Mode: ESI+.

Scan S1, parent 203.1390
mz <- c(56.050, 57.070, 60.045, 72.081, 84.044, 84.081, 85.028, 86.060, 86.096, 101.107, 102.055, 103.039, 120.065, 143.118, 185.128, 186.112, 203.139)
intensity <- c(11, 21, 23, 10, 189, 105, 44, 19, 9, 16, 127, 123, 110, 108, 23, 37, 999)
assignment <- c("C3H6N+", "C4H9+", "C2H6NO+", "C4H10N+", "C4H6NO+", "C5H10N+", "C4H5O2+", "C4H8NO+", "C5H12N+", "C5H13N2+", "C4H8NO2+", "C4H7O3+", "C4H10NO3+", "C7H15N2O+", "C9H17N2O2+", "C9H16NO3+", "C9H19N2O3+ (precursor)")
Interpretation: C9H19N2O3+; most likely C9H18N2O3 as [M+H]+. No structure assigned. RT 0.3 min.

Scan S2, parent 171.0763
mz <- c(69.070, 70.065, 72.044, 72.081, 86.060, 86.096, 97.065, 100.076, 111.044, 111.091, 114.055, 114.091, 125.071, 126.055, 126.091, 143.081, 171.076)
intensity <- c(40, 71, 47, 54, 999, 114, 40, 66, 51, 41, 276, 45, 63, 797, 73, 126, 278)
assignment <- c("C5H9+", "C4H8N+", "C3H6NO+", "C4H10N+", "C4H8NO+", NA, "C6H9O+", "C5H10NO+", "C6H7O2+", NA, "C5H8NO2+", NA, "C6H9N2O+", "C6H8NO2+", NA, "C6H11N2O2+", "C7H11N2O3+ (precursor)")
Interpretation: Composition C7H11N2O3+; not identified further. RT 0.3 min.

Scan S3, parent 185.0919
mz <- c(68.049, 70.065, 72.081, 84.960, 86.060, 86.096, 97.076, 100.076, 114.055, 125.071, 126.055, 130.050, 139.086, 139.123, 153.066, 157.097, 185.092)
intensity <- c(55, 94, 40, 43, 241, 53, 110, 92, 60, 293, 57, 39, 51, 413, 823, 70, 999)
assignment <- c("C4H6N+", "C4H8N+", "C4H10N+", NA, "C4H8NO+", "C5H12N+", "C5H9N2+", "C5H10NO+", "C5H8NO2+", "C6H9N2O+", "C6H8NO2+", "C5H8NO3+", "C7H11N2O+", NA, "C7H9N2O2+", "C7H13N2O2+", "C8H13N2O3+ (precursor)")
Interpretation: Composition C8H13N2O3+; not identified further. RT 0.3 min.
Chance of each structure for C8H12N2O3 [M+H]+: S,R,R-cyclo(Ala, OHPro), CC1N=C(O)C2CC(O)CN2C1=O: 0.11 | something else: 0.89

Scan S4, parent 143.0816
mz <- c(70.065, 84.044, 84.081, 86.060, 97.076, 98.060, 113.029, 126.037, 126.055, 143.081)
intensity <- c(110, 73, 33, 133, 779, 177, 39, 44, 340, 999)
assignment <- c("C4H8N+", "C4H6NO+", "C5H10N+", "C4H8NO+", "C5H9N2+", "C5H8NO+", NA, NA, "C6H8NO2+", "C6H11N2O2+ (precursor)")
Interpretation: Composition C6H11N2O2+; not identified further. RT 0.3 min.

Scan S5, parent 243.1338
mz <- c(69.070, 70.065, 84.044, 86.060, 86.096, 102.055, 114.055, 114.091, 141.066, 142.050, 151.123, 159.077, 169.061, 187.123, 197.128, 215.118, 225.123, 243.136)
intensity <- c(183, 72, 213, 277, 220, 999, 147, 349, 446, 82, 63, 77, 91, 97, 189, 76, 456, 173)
assignment <- c("C5H9+", "C4H8N+", "C4H6NO+", "C4H8NO+", "C5H12N+", "C4H8NO2+", "C5H8NO2+", "C6H12NO+", "C6H9N2O2+", "C6H8NO3+", "C9H15N2+", "C6H11N2O3+", "C7H9N2O3+", NA, "C10H17N2O2+", NA, "C11H17N2O3+", "C11H19N2O4+ (precursor)")
Interpretation: C11H19N2O4+; most likely C11H18N2O4 as [M+H]+. No structure assigned. RT 0.3 min.
Chance of each structure for C11H18N2O4 [M+H]+: CC(C)CC1NC(=O)C2(O)CC(O)CN2C1=O: 0.09 | CC(C)CC1NC(=O)C2(O)C(O)CCN2C1=O (in silico): 0.06 | Matsudipeptide B, CCC(C)C1NC(=O)C2(OO)CCCN2C1=O: 0.05 | Actinozine A, CC(C)CC1NC(=O)C2(OO)CCCN2C1=O: 0.03 | something else: 0.77

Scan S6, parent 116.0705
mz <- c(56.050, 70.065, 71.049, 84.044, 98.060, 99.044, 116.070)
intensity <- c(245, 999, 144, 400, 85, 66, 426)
assignment <- c("C3H6N+", "C4H8N+", "C4H7O+", "C4H6NO+", "C5H8NO+", "C5H7O2+", "C5H10NO2+ (precursor)")
Interpretation: Composition C5H10NO2+; not identified further. Likely class: Carboxylic acids and derivatives. RT 0.3 min.

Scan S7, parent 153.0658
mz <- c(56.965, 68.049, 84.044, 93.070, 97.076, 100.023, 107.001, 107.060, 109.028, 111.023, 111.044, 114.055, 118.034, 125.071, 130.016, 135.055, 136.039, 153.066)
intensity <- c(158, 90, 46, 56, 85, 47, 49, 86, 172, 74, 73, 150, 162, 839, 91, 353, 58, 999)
assignment <- c(NA, "C4H6N+", "C4H6NO+", NA, "C5H9N2+", NA, NA, "C6H7N2+", "C6H5O2+", NA, "C6H7O2+", "C5H8NO2+", NA, "C6H9N2O+", NA, "C7H7N2O+", "C7H6NO2+", "C7H9N2O2+ (precursor)")
Interpretation: Composition C7H9N2O2+; not identified further. RT 0.4 min.

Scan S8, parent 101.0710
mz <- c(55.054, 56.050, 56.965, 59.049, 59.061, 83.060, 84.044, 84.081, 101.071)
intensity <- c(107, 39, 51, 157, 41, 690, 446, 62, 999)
assignment <- c(NA, "C3H6N+", NA, "C3H7O+", "C2H7N2+", "C4H7N2+", "C4H6NO+", NA, "C4H9N2O+ (precursor)")
Interpretation: C4H9N2O+; most likely C4H8N2O as [M+H]+. No structure assigned. RT 0.4 min.
Chance of each structure for C4H8N2O [M+H]+: 3-oxobutanimidamide, CC(=O)CC(=N)N: 0.30 | something else: 0.70

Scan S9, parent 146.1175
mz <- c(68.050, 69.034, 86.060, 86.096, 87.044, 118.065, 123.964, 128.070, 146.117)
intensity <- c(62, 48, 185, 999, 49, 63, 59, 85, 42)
assignment <- c("C4H6N+", "C4H5O+", "C4H8NO+", "C5H12N+", "C4H7O2+", NA, NA, NA, "C7H16NO2+ (precursor)")
Interpretation: Composition C7H16NO2+; not identified further. RT 0.4 min.

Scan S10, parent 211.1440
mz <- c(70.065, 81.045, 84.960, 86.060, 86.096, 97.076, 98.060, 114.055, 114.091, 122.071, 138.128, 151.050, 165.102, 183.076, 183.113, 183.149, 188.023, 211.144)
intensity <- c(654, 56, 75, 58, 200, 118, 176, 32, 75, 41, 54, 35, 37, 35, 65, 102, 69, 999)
assignment <- c("C4H8N+", NA, NA, NA, "C5H12N+", NA, "C5H8NO+", NA, "C6H12NO+", NA, "C9H16N+", NA, NA, NA, NA, "C10H19N2O+", NA, "C11H19N2O2+ (precursor)")
Interpretation: Level 3: C11H18N2O2 | [M+H]+ | Cyclo(proline-leucine) or isomer | CC(C)CC1NC(=O)C2CCCN2C1=O. RT 0.4 min.

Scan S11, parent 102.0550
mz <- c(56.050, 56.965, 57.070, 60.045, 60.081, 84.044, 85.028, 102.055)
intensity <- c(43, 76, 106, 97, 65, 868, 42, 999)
assignment <- c("C3H6N+", NA, NA, "C2H6NO+", NA, "C4H6NO+", "C4H5O2+", "C4H8NO2+ (precursor)")
Interpretation: Composition C4H8NO2+; not identified further. RT 0.4 min.
Chance of each structure: .gamma.-Amino-.beta.-hydroxybutyric acid, NCC(O)CC(=O)O as [M+H-H2O]+: 0.30 | O=C1CC(O)CN1 as [M+H]+: 0.06 | something else: 0.64

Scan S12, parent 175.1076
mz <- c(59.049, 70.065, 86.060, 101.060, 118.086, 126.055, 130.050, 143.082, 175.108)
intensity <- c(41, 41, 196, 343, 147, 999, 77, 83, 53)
assignment <- c("C3H7O+", "C4H8N+", "C4H8NO+", "C5H9O2+", "C5H12NO2+", "C6H8NO2+", "C5H8NO3+", "C6H11N2O2+", "C7H15N2O3+ (precursor)")
Interpretation: Composition C7H15N2O3+; not identified further. RT 0.4 min.

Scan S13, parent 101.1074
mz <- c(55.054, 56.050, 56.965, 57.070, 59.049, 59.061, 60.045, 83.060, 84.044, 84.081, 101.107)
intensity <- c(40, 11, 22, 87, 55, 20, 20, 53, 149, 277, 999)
assignment <- c("C4H7+", "C3H6N+", NA, "C4H9+", NA, "C2H7N2+", NA, NA, NA, "C5H10N+", "C5H13N2+ (precursor)")
Interpretation: C5H13N2+; most likely C5H12N2 as [M+H]+. No structure assigned. Likely class: Organonitrogen compounds. RT 0.4 min.
Chance of each structure for C5H12N2 [M+H]+: 3-methylbutanimidamide, CC(C)CC(=N)N: 0.06 | pentanimidamide, CCCCC(=N)N: 0.06 | something else: 0.88

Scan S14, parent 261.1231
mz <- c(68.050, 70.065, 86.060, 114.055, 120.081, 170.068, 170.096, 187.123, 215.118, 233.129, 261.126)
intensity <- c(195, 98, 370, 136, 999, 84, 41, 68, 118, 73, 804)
assignment <- c("C4H6N+", "C4H8N+", "C4H8NO+", "C5H8NO2+", "C8H10N+", NA, NA, "C12H15N2+", "C13H15N2O+", NA, "C14H17N2O3+ (precursor)")
Interpretation: C14H16N2O3, [M+H]+: cyclo(Phe-4-Hyp) or an isomer (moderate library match). O=C1NC(Cc2ccccc2)C(=O)N2CC(O)CC12 Alternative with the same formula: cyclo(-L-Phe-D-6-Hyp) (O=C1C(Cc2ccccc2)NC(=O)C2(O)CCCN12). RT 0.4 min.

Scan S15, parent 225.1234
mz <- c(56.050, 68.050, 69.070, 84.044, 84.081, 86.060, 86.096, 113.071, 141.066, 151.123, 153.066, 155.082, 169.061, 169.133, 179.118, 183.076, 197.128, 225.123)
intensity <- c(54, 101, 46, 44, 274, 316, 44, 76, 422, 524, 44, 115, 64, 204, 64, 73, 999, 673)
assignment <- c("C3H6N+", "C4H6N+", "C5H9+", "C4H6NO+", "C5H10N+", "C4H8NO+", "C5H12N+", "C5H9N2O+", "C6H9N2O2+", "C9H15N2+", "C7H9N2O2+", "C7H11N2O2+", "C7H9N2O3+", "C9H17N2O+", "C10H15N2O+", "C8H11N2O3+", "C10H17N2O2+", "C11H17N2O3+ (precursor)")
Interpretation: Composition C11H17N2O3+; not identified further. RT 0.4 min.

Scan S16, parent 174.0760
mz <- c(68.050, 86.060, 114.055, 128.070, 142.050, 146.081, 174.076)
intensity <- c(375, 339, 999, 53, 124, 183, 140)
assignment <- c("C4H6N+", "C4H8NO+", "C5H8NO2+", "C6H10NO2+", "C6H8NO3+", "C6H12NO3+", "C7H12NO4+ (precursor)")
Interpretation: Composition C7H12NO4+; not identified further. Likely class: Carboxylic acids and derivatives. RT 0.4 min.

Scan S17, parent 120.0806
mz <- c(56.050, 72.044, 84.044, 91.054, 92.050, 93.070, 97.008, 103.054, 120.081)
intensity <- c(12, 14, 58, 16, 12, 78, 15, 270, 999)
assignment <- c("C3H6N+", NA, NA, "C7H7+", "C6H6N+", "C7H9+", NA, "C8H7+", "C8H10N+ (precursor)")
Interpretation: Composition C8H10N+; not identified further. RT 0.5 min.

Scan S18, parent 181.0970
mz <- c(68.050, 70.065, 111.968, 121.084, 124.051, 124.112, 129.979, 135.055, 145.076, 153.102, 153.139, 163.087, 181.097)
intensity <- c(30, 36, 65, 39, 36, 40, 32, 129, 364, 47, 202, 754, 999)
assignment <- c("C4H6N+", "C4H8N+", NA, NA, NA, NA, NA, "C7H7N2O+", "C9H9N2+", "C8H13N2O+", NA, "C9H11N2O+", "C9H13N2O2+ (precursor)")
Interpretation: Composition C9H13N2O2+; not identified further. RT 0.5 min.

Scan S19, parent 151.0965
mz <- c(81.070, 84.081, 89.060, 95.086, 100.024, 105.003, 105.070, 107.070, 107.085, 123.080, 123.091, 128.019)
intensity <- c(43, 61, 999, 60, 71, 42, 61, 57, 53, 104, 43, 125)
assignment <- c(NA, NA, "C4H9O2+", NA, NA, NA, NA, "C4H11O3+", NA, NA, NA, NA)
Interpretation: C6H15O4+; most likely C6H14O4 as [M+H]+. No structure assigned. Likely class: Organooxygen compounds. RT 0.5 min.
Chance of each structure for C6H14O4 [M+H]+: Triethylene glycol, OCCOCCOCCO: 0.62 | something else: 0.38

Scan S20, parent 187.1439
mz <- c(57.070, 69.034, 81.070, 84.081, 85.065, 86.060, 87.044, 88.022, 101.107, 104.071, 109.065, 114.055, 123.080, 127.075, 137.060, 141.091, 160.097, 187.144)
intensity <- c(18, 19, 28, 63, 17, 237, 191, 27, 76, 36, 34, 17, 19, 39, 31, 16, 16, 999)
assignment <- c("C4H9+", "C4H5O+", "C6H9+", "C5H10N+", "C5H9O+", "C4H8NO+", "C4H7O2+", NA, "C5H13N2+", "C4H10NO2+", "C7H9O+", "C5H8NO2+", "C8H11O+", "C7H11O2+", NA, "C8H13O2+", NA, "C9H19N2O2+ (precursor)")
Interpretation: Best ion formula, uncertain: C9H19N2O2+. RT 0.5 min.

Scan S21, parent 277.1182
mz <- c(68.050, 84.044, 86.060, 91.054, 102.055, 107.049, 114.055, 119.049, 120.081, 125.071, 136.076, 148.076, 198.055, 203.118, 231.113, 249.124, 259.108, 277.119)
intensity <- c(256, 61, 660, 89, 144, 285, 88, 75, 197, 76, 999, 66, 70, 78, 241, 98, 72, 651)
assignment <- c("C4H6N+", "C4H6NO+", "C4H8NO+", "C7H7+", "C4H8NO2+", "C7H7O+", "C5H8NO2+", "C8H7O+", "C8H10N+", "C6H9N2O+", "C8H10NO+", "C9H10NO+", "C12H8NO2+", "C12H15N2O+", "C13H15N2O2+", "C13H17N2O3+", "C14H15N2O3+", "C14H17N2O4+ (precursor)")
Interpretation: Composition C14H17N2O4+; not identified further. RT 0.5 min.

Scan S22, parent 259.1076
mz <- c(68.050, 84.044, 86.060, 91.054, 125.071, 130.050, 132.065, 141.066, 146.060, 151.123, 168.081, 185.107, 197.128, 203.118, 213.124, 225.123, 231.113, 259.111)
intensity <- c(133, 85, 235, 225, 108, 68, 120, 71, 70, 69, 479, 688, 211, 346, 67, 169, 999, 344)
assignment <- c("C4H6N+", "C4H6NO+", "C4H8NO+", "C7H7+", "C6H9N2O+", "C5H8NO3+", "C5H10NO3+", "C6H9N2O2+", "C9H8NO+", NA, "C12H10N+", "C12H13N2+", NA, "C12H15N2O+", NA, NA, "C13H15N2O2+", "C14H15N2O3+ (precursor)")
Interpretation: Composition C14H15N2O3+; not identified further. RT 0.5 min.
Chance of each structure for C14H14N2O3 [M+H]+: O=C1NC(=Cc2ccccc2)C(=O)N2CC(O)CC12 (in silico): 0.15 | O=C1C(=Cc2ccccc2)NC(=O)C2(O)CCCN12: 0.07 | something else: 0.78

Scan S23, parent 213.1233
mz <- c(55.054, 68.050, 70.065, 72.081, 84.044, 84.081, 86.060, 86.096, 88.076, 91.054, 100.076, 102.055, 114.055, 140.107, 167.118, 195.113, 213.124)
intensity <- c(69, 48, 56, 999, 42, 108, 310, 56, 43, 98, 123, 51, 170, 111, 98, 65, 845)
assignment <- c("C4H7+", "C4H6N+", "C4H8N+", "C4H10N+", "C4H6NO+", "C5H10N+", "C4H8NO+", "C5H12N+", "C4H10NO+", "C7H7+", "C5H10NO+", "C4H8NO2+", "C5H8NO2+", "C8H14NO+", "C9H15N2O+", "C10H15N2O2+", "C10H17N2O3+ (precursor)")
Interpretation: C10H17N2O3+; most likely C10H16N2O3 as [M+H]+. No structure assigned. RT 0.5 min.
Chance of each structure for C10H16N2O3 [M+H]+: CC(C)C1NC(=O)C2C(O)CCN2C1=O: 0.17 | staphyloamide B, CC(C)C1NC(=O)C2(O)CCCN2C1=O: 0.11 | CC(C)C1NC(=O)C2CC(O)CN2C1=O: 0.10 | something else: 0.62

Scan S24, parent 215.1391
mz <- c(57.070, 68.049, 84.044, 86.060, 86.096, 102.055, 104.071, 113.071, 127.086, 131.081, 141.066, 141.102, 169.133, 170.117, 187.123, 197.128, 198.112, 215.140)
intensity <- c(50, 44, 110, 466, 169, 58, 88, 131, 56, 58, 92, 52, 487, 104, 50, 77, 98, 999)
assignment <- c("C4H9+", "C4H6N+", "C4H6NO+", "C4H8NO+", "C5H12N+", "C4H8NO2+", "C4H10NO2+", "C5H9N2O+", "C6H11N2O+", "C5H11N2O2+", "C6H9N2O2+", "C7H13N2O+", "C9H17N2O+", "C9H16NO2+", NA, "C10H17N2O2+", "C10H16NO3+", "C10H19N2O3+ (precursor)")
Interpretation: C10H19N2O3+; most likely C10H18N2O3 as [M+H]+. No structure assigned. RT 0.5 min.
Chance of each structure for C10H18N2O3 [M+H]+: CC(C)CC1NC(=O)C(C(C)O)NC1=O: 0.10 | something else: 0.90

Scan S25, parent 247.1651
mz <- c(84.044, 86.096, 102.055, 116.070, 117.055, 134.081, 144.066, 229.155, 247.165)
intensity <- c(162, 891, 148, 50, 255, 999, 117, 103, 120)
assignment <- c("C4H6NO+", "C5H12N+", "C4H8NO2+", "C5H10NO2+", "C5H9O3+", "C5H12NO3+", "C6H10NO3+", "C11H21N2O3+", "C11H23N2O4+ (precursor)")
Interpretation: C11H23N2O4+; most likely C11H22N2O4 as [M+H]+. No structure assigned. RT 0.6 min.
Chance of each structure for C11H22N2O4 [M+H]+: 4-[(2-amino-4-methylpentanoyl)amino]-3-methoxybutanoic acid, COC(CNC(=O)C(N)CC(C)C)CC(=O)O: 0.11 | COC(=O)CC(O)CNC(=O)C(N)CC(C)C (in silico): 0.04 | something else: 0.85

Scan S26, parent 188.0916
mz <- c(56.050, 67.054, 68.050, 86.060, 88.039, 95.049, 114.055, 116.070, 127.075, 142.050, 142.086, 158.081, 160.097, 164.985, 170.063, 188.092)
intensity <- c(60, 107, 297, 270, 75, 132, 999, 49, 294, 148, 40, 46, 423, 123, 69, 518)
assignment <- c("C3H6N+", "C5H7+", "C4H6N+", "C4H8NO+", "C3H6NO2+", "C6H7O+", "C5H8NO2+", "C5H10NO2+", "C7H11O2+", "C6H8NO3+", "C7H12NO2+", "C7H12NO3+", "C7H14NO3+", NA, NA, "C8H14NO4+ (precursor)")
Interpretation: Composition C8H14NO4+; not identified further. Likely class: Carboxylic acids and derivatives. RT 0.6 min.

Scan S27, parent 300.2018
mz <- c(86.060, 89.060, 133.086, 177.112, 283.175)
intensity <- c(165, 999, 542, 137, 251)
assignment <- c(NA, "C4H9O2+ (*CCOCCO)", "C6H13O3+ (*CCOCCOCCO)", NA, "C12H27O7+")
Interpretation: Hexaethylene glycol, OCCOCCOCCOCCOCCOCCO; C12H26O7, [M+NH4]+. No standard was run. RT 0.7 min.
Chance of each structure for C12H26O7 [M+NH4]+: Hexaethylene glycol, OCCOCCOCCOCCOCCOCCO: 0.93 | something else: 0.07

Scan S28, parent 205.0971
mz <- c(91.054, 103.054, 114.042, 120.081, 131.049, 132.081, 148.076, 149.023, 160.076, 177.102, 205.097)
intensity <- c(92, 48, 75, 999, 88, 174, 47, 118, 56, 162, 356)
assignment <- c("C7H7+", "C8H7+", NA, "C8H10N+", "C9H7O+", "C9H10N+", "C9H10NO+", NA, "C10H10NO+", "C10H13N2O+", "C11H13N2O2+ (precursor)")
Interpretation: Composition C11H13N2O2+; not identified further. Likely class: Carboxylic acids and derivatives. RT 0.8 min.

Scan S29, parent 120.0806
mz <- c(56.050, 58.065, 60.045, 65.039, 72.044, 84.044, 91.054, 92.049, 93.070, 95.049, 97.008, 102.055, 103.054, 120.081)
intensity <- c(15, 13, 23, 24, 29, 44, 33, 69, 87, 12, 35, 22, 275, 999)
assignment <- c("C3H6N+", NA, NA, "C5H5+", NA, NA, "C7H7+", "C6H6N+", "C7H9+", NA, NA, NA, "C8H7+", "C8H10N+ (precursor)")
Interpretation: Composition C8H10N+; not identified further. RT 0.8 min.

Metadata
Sample origin: Labrenzia alba
Instrument: Q Exactive Plus
Preparation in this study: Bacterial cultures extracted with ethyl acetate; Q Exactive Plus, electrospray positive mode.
Sample metadata: extract: ethyl acetate; method: Q Exactive Plus, positive ESI; material: bacterial culture extract from marine coral isolate
Data set: 18 Bacterial Strains 03092020
